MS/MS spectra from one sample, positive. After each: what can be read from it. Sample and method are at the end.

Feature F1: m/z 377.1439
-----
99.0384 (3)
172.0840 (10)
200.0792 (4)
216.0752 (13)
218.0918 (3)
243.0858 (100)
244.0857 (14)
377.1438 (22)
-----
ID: Best structure, with high confidence: Riboflavin, Cc1cc2nc3c(=O)[nH]c(=O)nc-3n(CC(O)C(O)C(O)CO)c2cc1C (C17H20N4O6, [M+H]+). Class: Pteridines and derivatives. Confidence 0.91. RT 160 s.
Fragment ions: 377.1438 C17H21N4O6+ (precursor); 244.0857 C16H10N3+; 243.0858 C11H15O6+
Possible structures for C17H20N4O6 [M+H]+ (probability): Riboflavin, Cc1cc2nc3c(=O)[nH]c(=O)nc-3n(CC(O)C(O)C(O)CO)c2cc1C, p=0.91; something else, p=0.09

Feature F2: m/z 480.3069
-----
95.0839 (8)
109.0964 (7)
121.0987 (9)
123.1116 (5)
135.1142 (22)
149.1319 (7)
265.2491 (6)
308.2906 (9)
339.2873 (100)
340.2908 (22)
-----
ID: Level 3: LPE 18:1 | C23H46NO7P | [M+H]+. Double-bond position and branching are not determined. RT 362 s.
Fragment ions: 339.2873 C21H39O3+; 149.1319 C11H17+

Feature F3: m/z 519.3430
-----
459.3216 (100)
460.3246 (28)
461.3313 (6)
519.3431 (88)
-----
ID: Ion formula C32H48NaO4+; adduct and structure open. This ion alone may not settle the call. Confidence 0.97. RT 482 s.
Fragment ions: 519.3431 C32H48NaO4+ (precursor); 459.3216 C30H44NaO2+ (C2H4O2 lost)

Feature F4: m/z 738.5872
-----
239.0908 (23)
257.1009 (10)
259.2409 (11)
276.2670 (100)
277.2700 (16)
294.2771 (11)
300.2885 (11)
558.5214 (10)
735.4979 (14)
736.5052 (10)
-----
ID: C43H80NO8+; most likely C43H79NO8 as [M+H]+. No structure assigned. Class: Sphingolipids. Confidence 0.92. RT 557 s.
Fragment ions: 300.2885 C18H38NO2+; 276.2670 C19H34N+; 259.2409 C19H31+; 257.1009 C12H17O6+; 239.0908 C12H15O5+

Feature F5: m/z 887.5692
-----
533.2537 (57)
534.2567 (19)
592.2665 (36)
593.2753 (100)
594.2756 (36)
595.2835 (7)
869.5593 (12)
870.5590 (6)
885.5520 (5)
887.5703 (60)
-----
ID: C55H75N4O6+; most likely C55H74N4O6 as [M+H]+. No structure assigned. Confidence 0.98. RT 610 s.
Fragment ions: 887.5703 C55H75N4O6+ (precursor); 869.5593 C55H73N4O5+ (H2O lost); 593.2753 C35H37N4O5+; 592.2665 C37H38NO6+; 533.2537 C33H33N4O3+

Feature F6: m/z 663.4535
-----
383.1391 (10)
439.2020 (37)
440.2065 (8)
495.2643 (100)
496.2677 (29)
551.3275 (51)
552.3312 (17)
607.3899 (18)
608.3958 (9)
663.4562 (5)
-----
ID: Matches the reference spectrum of Tris(2,4-di-tert-butylphenyl)phosphate. Formula C42H63O4P, ion [M+H]+, structure CC(C)(C)c1ccc(OP(=O)(Oc2ccc(C(C)(C)C)cc2C(C)(C)C)Oc2ccc(C(C)(C)C)cc2C(C)(C)C)c(C(C)(C)C)c1. RT 618 s.
Fragment ions: 663.4562 C42H64O4P+ (precursor); 607.3899 C38H56O4P+ (C4H8 lost); 551.3275 C34H48O4P+; 495.2643 C30H40O4P+; 439.2020 C26H32O4P+; 383.1391 C22H24O4P+

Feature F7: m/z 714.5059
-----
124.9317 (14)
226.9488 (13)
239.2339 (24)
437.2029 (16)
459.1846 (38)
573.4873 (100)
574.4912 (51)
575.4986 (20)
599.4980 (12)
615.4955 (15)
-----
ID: phosphatidylethanolamine; PE 34:3; C39H72NO8P; [M+H]+. RT 734 s.
Fragment ions: 615.4955 C39H67O5+ (H6NO3P lost); 573.4873 C37H65O4+

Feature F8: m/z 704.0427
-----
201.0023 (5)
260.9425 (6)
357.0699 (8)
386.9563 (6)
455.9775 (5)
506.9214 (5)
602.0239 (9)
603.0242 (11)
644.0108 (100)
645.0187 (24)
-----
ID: C19H22ClF3N3O20+ fits the precursor and fragments; [M+H]+ of C19H21ClF3N3O20. Structure not assigned. RT 835 s.
Fragment ions: 645.0187 C18H19ClF3NO19+•; 644.0108 C18H18ClF3NO19+ (CH4N2O lost)

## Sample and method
Species: Atta texana
Acquired on: maXis
Study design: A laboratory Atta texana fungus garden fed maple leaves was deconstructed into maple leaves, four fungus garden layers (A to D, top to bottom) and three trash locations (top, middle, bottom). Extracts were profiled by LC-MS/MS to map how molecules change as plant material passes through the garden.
Material: fungus garden
Setting: fungus garden layer A
Extract: dichloromethane-methanol (2:1)
Method: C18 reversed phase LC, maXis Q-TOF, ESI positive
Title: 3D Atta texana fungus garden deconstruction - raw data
